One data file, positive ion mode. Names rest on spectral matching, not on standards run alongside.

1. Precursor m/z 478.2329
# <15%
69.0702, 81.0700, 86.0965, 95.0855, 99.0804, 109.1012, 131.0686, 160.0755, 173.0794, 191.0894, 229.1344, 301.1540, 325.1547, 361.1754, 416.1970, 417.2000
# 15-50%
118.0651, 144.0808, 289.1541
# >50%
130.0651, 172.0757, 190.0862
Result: The ion is C27H32N3O5+. Eluted at 279 s.
Peak formulas, by exact mass: 416.1970 C25H26N3O3+ loss of C2H6O2; 361.1754 C19H25N2O5+; 289.1541 C16H21N2O3+; 229.1344 C14H17N2O+; 190.0862 C11H12NO2+; 172.0757 C11H10NO+; 144.0808 C10H10N+; 130.0651 C9H8N+; 118.0651 C8H8N+; 95.0855 C7H11+; 86.0965 C5H12N+; 81.0700 C6H9+

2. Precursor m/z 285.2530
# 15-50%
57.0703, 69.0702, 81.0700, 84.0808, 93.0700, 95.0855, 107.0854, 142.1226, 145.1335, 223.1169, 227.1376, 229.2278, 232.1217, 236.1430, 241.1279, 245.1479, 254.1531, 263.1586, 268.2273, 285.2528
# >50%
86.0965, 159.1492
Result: Likely formula C16H32N2O2 ([M+H]+, ion C16H33N2O2+). Class: Carboxylic acids and derivatives. Eluted at 279 s.
Candidates for C16H32N2O2 [M+H]+, with the chance of each: CCCCCCCC(=O)NCCCCCNC(=O)CC (in silico) 0.12; other 0.88
Peak formulas, by exact mass: 285.2528 C16H33N2O2+ precursor; 268.2273 C16H30NO2+ loss of NH3; 229.2278 C13H29N2O+ loss of C3H4O; 159.1492 C8H19N2O+; 145.1335 C7H17N2O+; 142.1226 C8H16NO+; 107.0854 C8H11+; 95.0855 C7H11+; 93.0700 C7H9+; 86.0965 C5H12N+; 84.0808 C5H10N+; 81.0700 C6H9+; 69.0702 C5H9+; 57.0703 C4H9+

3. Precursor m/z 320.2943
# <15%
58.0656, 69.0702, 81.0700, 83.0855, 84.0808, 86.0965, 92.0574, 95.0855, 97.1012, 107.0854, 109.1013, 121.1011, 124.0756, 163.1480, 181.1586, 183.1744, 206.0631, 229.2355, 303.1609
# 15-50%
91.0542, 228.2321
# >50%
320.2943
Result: Likely formula C21H38NO ([M]+, ion C21H38NO+). Class: Benzene and substituted derivatives. Eluted at 283 s.
Candidates for C21H38NO [M]+, with the chance of each: benzyl-(12-hydroxydodecyl)-dimethylazanium, C[N+](C)(CCCCCCCCCCCCO)Cc1ccccc1 0.49; benzyl-(11-hydroxydodecyl)-dimethylazanium, CC(O)CCCCCCCCCC[N+](C)(C)Cc1ccccc1 0.08; benzyl-(2-hydroxydodecyl)-dimethylazanium, CCCCCCCCCCC(O)C[N+](C)(C)Cc1ccccc1 0.05; other 0.38
Peak formulas, by exact mass: 320.2943 C21H38NO+ precursor; 228.2321 C14H30NO+ loss of C7H8; 181.1586 C12H21O+; 163.1480 C12H19+; 124.0756 C7H10NO+; 95.0855 C7H11+; 91.0542 C7H7+; 86.0965 C5H12N+; 84.0808 C5H10N+; 83.0855 C6H11+; 81.0700 C6H9+; 58.0656 C3H8N+

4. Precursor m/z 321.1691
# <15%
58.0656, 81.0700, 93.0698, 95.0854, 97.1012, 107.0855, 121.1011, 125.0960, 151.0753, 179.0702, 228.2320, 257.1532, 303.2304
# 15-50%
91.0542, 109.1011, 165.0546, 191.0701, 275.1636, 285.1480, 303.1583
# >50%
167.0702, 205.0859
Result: The ion is C18H25O5+. Eluted at 287 s.
Peak formulas, by exact mass: 303.1583 C18H23O4+ loss of H2O; 285.1480 C18H21O3+ loss of 2 H2O; 275.1636 C17H23O3+ loss of CH2O2; 257.1532 C17H21O2+ loss of CH2O2 + H2O; 205.0859 C12H13O3+; 191.0701 C11H11O3+; 179.0702 C10H11O3+; 167.0702 C9H11O3+; 165.0546 C9H9O3+; 151.0753 C9H11O2+; 125.0960 C8H13O+; 121.1011 C9H13+; 109.1011 C8H13+; 107.0855 C8H11+; 97.1012 C7H13+; 95.0854 C7H11+; 93.0698 C7H9+; 91.0542 C7H7+; 81.0700 C6H9+

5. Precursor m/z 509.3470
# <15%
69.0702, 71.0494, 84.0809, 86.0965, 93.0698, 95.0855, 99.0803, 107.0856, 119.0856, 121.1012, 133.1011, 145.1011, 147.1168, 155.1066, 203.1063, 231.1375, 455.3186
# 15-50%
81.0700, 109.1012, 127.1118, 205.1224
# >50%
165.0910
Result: Likely formula C29H48O7 ([M+H]+, ion C29H49O7+). Class: Prenol lipids. Eluted at 287 s.
Peak formulas, by exact mass: 231.1375 C15H19O2+; 205.1224 C13H17O2+; 203.1063 C13H15O2+; 165.0910 C10H13O2+; 155.1066 C9H15O2+; 147.1168 C11H15+; 145.1011 C11H13+; 133.1011 C10H13+; 127.1118 C8H15O+; 121.1012 C9H13+; 119.0856 C9H11+; 109.1012 C8H13+; 107.0856 C8H11+; 99.0803 C6H11O+; 95.0855 C7H11+; 93.0698 C7H9+; 81.0700 C6H9+; 71.0494 C4H7O+; 69.0702 C5H9+

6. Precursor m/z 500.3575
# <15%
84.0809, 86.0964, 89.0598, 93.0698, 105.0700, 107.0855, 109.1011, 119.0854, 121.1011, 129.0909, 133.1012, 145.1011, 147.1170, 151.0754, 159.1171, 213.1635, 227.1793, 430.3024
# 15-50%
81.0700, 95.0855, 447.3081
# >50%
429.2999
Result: Likely formula C27H46O7 ([M+NH4]+, ion C27H50NO7+). Class: Steroids and steroid derivatives. Eluted at 288 s.
Peak formulas, by exact mass: 447.3081 C27H43O5+ loss of 2 H2O + NH3; 429.2999 C27H41O4+ loss of H9NO3; 227.1793 C17H23+; 213.1635 C16H21+; 159.1171 C12H15+; 151.0754 C9H11O2+; 147.1170 C11H15+; 145.1011 C11H13+; 133.1012 C10H13+; 129.0909 C7H13O2+; 121.1011 C9H13+; 119.0854 C9H11+; 109.1011 C8H13+; 107.0855 C8H11+; 105.0700 C8H9+; 95.0855 C7H11+; 93.0698 C7H9+; 81.0700 C6H9+

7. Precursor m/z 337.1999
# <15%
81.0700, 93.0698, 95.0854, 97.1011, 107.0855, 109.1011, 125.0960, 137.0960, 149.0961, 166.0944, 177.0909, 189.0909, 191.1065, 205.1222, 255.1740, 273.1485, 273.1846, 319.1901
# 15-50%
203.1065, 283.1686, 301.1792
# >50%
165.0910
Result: The ion is C19H29O5+. Eluted at 293 s.
Peak formulas, by exact mass: 319.1901 C19H27O4+ loss of H2O; 301.1792 C19H25O3+ loss of 2 H2O; 283.1686 C19H23O2+ loss of 3 H2O; 273.1846 C18H25O2+ loss of CH2O2 + H2O; 273.1485 C17H21O3+ loss of C2H8O2; 255.1740 C18H23O+ loss of CH6O4; 205.1222 C13H17O2+; 203.1065 C13H15O2+; 191.1065 C12H15O2+; 189.0909 C12H13O2+; 177.0909 C11H13O2+; 165.0910 C10H13O2+; 149.0961 C10H13O+; 125.0960 C8H13O+; 97.1011 C7H13+; 93.0698 C7H9+; 81.0700 C6H9+

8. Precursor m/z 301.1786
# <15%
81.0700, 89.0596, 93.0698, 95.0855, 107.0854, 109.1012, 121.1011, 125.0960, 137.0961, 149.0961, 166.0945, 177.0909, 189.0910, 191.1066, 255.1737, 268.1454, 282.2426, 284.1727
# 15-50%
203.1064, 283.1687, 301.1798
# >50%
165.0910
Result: The ion is C19H25O3+. Eluted at 294 s.
Peak formulas, by exact mass: 301.1798 C19H25O3+ precursor; 283.1687 C19H23O2+ loss of H2O; 203.1064 C13H15O2+ loss of C6H10O; 189.0910 C12H13O2+; 177.0909 C11H13O2+; 165.0910 C10H13O2+; 149.0961 C10H13O+; 137.0961 C9H13O+; 125.0960 C8H13O+; 93.0698 C7H9+

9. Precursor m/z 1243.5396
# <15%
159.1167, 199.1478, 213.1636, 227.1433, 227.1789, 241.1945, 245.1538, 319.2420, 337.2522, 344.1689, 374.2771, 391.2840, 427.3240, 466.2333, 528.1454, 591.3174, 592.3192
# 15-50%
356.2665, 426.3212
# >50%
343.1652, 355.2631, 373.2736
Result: Not annotated. Eluted at 294 s.

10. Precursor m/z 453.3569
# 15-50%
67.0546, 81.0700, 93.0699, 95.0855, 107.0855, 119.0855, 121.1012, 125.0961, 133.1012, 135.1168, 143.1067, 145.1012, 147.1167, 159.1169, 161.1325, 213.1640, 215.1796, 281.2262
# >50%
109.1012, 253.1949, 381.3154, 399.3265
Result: Level 3: C27H48O5 | [M+H]+ | CC(CO)C(O)CCC(C)C1CCC2C3C(O)CC4CC(O)CCC4(C)C3CC(O)C12C or isomer Ambiguous: 5beta-Bufol (CC(CCCC(C)(O)CO)C1CCC2C3C(O)CC4CC(O)CCC4(C)C3CC(O)C12C) fits too. (Lipids and lipid-like molecules > Steroids and steroid derivatives). Eluted at 295 s.
Peak formulas, by exact mass: 399.3265 C27H43O2+ loss of 3 H2O; 381.3154 C27H41O+ loss of H8O4; 215.1796 C16H23+; 213.1640 C16H21+; 161.1325 C12H17+; 159.1169 C12H15+; 147.1167 C11H15+; 145.1012 C11H13+; 143.1067 C8H15O2+; 135.1168 C10H15+; 133.1012 C10H13+; 121.1012 C9H13+; 119.0855 C9H11+; 109.1012 C8H13+; 107.0855 C8H11+

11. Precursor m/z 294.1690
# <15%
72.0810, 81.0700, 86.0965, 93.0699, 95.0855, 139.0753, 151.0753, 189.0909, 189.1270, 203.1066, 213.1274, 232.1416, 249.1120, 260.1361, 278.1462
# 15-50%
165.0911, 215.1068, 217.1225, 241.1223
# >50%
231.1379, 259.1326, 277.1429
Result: The ion is C16H24NO4+. Eluted at 298 s.
Peak formulas, by exact mass: 277.1429 C16H21O4+ loss of NH3; 259.1326 C16H19O3+ loss of H2O + NH3; 249.1120 C14H17O4+ loss of C2H7N; 241.1223 C16H17O2+ loss of 2 H2O + NH3; 231.1379 C15H19O2+ loss of CH5NO2; 217.1225 C14H17O2+ loss of C2H7NO2; 215.1068 C14H15O2+ loss of C2H9NO2; 213.1274 C15H17O+ loss of CH7NO3; 203.1066 C13H15O2+ loss of C3H9NO2; 189.1270 C13H17O+; 189.0909 C12H13O2+; 165.0911 C10H13O2+; 151.0753 C9H11O2+; 139.0753 C8H11O2+; 95.0855 C7H11+; 93.0699 C7H9+; 81.0700 C6H9+

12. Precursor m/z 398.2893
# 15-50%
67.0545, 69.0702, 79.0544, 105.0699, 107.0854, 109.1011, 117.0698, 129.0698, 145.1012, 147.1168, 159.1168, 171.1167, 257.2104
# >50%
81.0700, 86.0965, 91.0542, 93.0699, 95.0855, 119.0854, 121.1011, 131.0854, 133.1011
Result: The ion is C22H40NO5+. Eluted at 299 s.
Peak formulas, by exact mass: 257.2104 C15H29O3+; 171.1167 C13H15+; 159.1168 C12H15+; 147.1168 C11H15+; 145.1012 C11H13+; 133.1011 C10H13+; 131.0854 C10H11+; 129.0698 C10H9+; 121.1011 C9H13+; 119.0854 C9H11+; 117.0698 C9H9+; 109.1011 C8H13+; 107.0854 C8H11+; 105.0699 C8H9+; 95.0855 C7H11+; 93.0699 C7H9+; 91.0542 C7H7+; 81.0700 C6H9+; 79.0544 C6H7+; 69.0702 C5H9+; 67.0545 C5H7+

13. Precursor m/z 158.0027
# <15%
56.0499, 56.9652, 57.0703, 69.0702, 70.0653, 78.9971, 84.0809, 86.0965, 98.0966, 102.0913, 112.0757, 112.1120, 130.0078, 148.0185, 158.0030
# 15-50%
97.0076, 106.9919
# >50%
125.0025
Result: No confident match or formula. Eluted at 299 s.

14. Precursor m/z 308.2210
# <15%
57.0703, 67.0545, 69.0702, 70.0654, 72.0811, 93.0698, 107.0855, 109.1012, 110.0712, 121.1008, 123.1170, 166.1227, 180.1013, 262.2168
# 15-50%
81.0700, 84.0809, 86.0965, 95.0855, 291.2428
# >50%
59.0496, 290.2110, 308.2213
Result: The ion is C18H30NO3+. Eluted at 301 s.
Peak formulas, by exact mass: 308.2213 C18H30NO3+ precursor; 290.2110 C18H28NO2+ loss of H2O; 262.2168 C17H28NO+ loss of CH2O2; 180.1013 C10H14NO2+; 166.1227 C10H16NO+; 123.1170 C9H15+; 121.1008 C9H13+; 109.1012 C8H13+; 107.0855 C8H11+; 95.0855 C7H11+; 93.0698 C7H9+; 86.0965 C5H12N+; 84.0809 C5H10N+; 81.0700 C6H9+; 72.0811 C4H10N+; 70.0654 C4H8N+; 69.0702 C5H9+; 67.0545 C5H7+; 59.0496 C3H7O+; 57.0703 C4H9+

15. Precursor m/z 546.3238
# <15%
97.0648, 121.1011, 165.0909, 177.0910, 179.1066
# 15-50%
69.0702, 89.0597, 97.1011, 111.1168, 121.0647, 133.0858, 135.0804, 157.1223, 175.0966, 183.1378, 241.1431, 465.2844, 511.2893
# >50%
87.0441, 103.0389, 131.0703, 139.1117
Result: Likely formula C27H44O10 ([M+NH4]+, ion C27H48NO10+). Eluted at 305 s.
Peak formulas, by exact mass: 511.2893 C27H43O9+ loss of H2O + NH3; 465.2844 C26H41O7+ loss of CH7NO3; 241.1431 C13H21O4+; 183.1378 C11H19O2+; 179.1066 C11H15O2+; 177.0910 C11H13O2+; 175.0966 C8H15O4+; 165.0909 C10H13O2+; 157.1223 C9H17O2+; 139.1117 C9H15O+; 135.0804 C9H11O+; 133.0858 C6H13O3+; 131.0703 C6H11O3+; 121.1011 C9H13+; 121.0647 C8H9O+; 111.1168 C8H15+; 103.0389 C4H7O3+; 97.1011 C7H13+; 97.0648 C6H9O+; 89.0597 C4H9O2+; 87.0441 C4H7O2+; 69.0702 C5H9+

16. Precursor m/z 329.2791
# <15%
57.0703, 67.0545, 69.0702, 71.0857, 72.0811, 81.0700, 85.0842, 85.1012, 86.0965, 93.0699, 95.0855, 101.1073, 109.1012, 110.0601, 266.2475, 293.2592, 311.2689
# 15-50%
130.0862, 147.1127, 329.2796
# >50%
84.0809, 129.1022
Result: Likely formula C18H36N2O3 ([M+H]+, ion C18H37N2O3+). Eluted at 306 s.
Candidates for C18H36N2O3 [M+H]+, with the chance of each: Lys-C12:0, CCCCCCCCCCCC(=O)NC(CCCCN)C(=O)O 0.28; Lauroyl Lysine, CCCCCCCCCCCC(=O)NCCCCC(N)C(=O)O 0.05; other 0.67
Peak formulas, by exact mass: 329.2796 C18H37N2O3+ precursor; 266.2475 C17H32NO+ loss of CH5NO2; 147.1127 C6H15N2O2+; 130.0862 C6H12NO2+; 129.1022 C6H13N2O+; 95.0855 C7H11+; 84.0809 C5H10N+; 57.0703 C4H9+

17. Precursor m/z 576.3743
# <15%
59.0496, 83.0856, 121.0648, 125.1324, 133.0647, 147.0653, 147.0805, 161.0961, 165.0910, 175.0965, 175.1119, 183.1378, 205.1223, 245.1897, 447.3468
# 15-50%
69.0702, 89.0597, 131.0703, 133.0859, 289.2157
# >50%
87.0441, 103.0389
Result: Likely formula C29H50O10 ([M+NH4]+, ion C29H54NO10+). Eluted at 307 s.
Peak formulas, by exact mass: 447.3468 C28H47O4+; 289.2157 C19H29O2+; 245.1897 C17H25O+; 205.1223 C13H17O2+; 183.1378 C11H19O2+; 175.1119 C12H15O+; 175.0965 C8H15O4+; 165.0910 C10H13O2+; 161.0961 C11H13O+; 147.0805 C10H11O+; 147.0653 C6H11O4+; 133.0859 C6H13O3+; 133.0647 C9H9O+; 131.0703 C6H11O3+; 125.1324 C9H17+; 121.0648 C8H9O+; 103.0389 C4H7O3+; 89.0597 C4H9O2+; 87.0441 C4H7O2+; 83.0856 C6H11+; 69.0702 C5H9+; 59.0496 C3H7O+

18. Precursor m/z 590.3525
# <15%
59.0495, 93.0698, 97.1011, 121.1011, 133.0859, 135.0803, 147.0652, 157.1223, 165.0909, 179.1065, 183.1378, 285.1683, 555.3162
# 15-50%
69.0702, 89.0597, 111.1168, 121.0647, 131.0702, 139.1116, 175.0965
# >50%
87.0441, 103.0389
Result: Likely formula C29H48O11 ([M+NH4]+, ion C29H52NO11+). Eluted at 307 s.
Peak formulas, by exact mass: 555.3162 C29H47O10+ loss of H2O + NH3; 285.1683 C15H25O5+; 183.1378 C11H19O2+; 179.1065 C11H15O2+; 175.0965 C8H15O4+; 165.0909 C10H13O2+; 157.1223 C9H17O2+; 147.0652 C6H11O4+; 139.1116 C9H15O+; 135.0803 C9H11O+; 133.0859 C6H13O3+; 131.0702 C6H11O3+; 121.1011 C9H13+; 121.0647 C8H9O+; 111.1168 C8H15+; 103.0389 C4H7O3+; 97.1011 C7H13+; 93.0698 C7H9+; 89.0597 C4H9O2+; 87.0441 C4H7O2+; 69.0702 C5H9+; 59.0495 C3H7O+

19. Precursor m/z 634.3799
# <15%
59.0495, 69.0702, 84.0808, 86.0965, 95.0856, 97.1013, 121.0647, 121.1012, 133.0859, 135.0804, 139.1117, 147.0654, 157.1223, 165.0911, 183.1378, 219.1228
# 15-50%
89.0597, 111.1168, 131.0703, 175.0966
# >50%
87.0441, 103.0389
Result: Likely formula C31H52O12 ([M+NH4]+, ion C31H56NO12+). Eluted at 309 s.
Peak formulas, by exact mass: 219.1228 C10H19O5+; 183.1378 C11H19O2+; 175.0966 C8H15O4+; 165.0911 C10H13O2+; 157.1223 C9H17O2+; 147.0654 C6H11O4+; 139.1117 C9H15O+; 135.0804 C9H11O+; 133.0859 C6H13O3+; 131.0703 C6H11O3+; 121.1012 C9H13+; 121.0647 C8H9O+; 111.1168 C8H15+; 103.0389 C4H7O3+; 97.1013 C7H13+; 95.0856 C7H11+; 89.0597 C4H9O2+; 87.0441 C4H7O2+; 69.0702 C5H9+; 59.0495 C3H7O+

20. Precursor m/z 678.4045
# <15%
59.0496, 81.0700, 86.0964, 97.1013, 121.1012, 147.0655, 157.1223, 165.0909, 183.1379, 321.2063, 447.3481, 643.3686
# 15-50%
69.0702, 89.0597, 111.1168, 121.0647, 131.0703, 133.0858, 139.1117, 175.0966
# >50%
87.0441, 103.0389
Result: Likely formula C33H56O13 ([M+NH4]+, ion C33H60NO13+). Eluted at 309 s.
Peak formulas, by exact mass: 643.3686 C33H55O12+ loss of H2O + NH3; 447.3481 C28H47O4+; 321.2063 C19H29O4+; 183.1379 C11H19O2+; 175.0966 C8H15O4+; 165.0909 C10H13O2+; 157.1223 C9H17O2+; 147.0655 C6H11O4+; 139.1117 C9H15O+; 133.0858 C6H13O3+; 131.0703 C6H11O3+; 121.1012 C9H13+; 121.0647 C8H9O+; 111.1168 C8H15+; 103.0389 C4H7O3+; 97.1013 C7H13+; 89.0597 C4H9O2+; 87.0441 C4H7O2+; 81.0700 C6H9+; 69.0702 C5H9+; 59.0496 C3H7O+

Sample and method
Species: Homo sapiens
Mass spectrometer: Q Exactive
Study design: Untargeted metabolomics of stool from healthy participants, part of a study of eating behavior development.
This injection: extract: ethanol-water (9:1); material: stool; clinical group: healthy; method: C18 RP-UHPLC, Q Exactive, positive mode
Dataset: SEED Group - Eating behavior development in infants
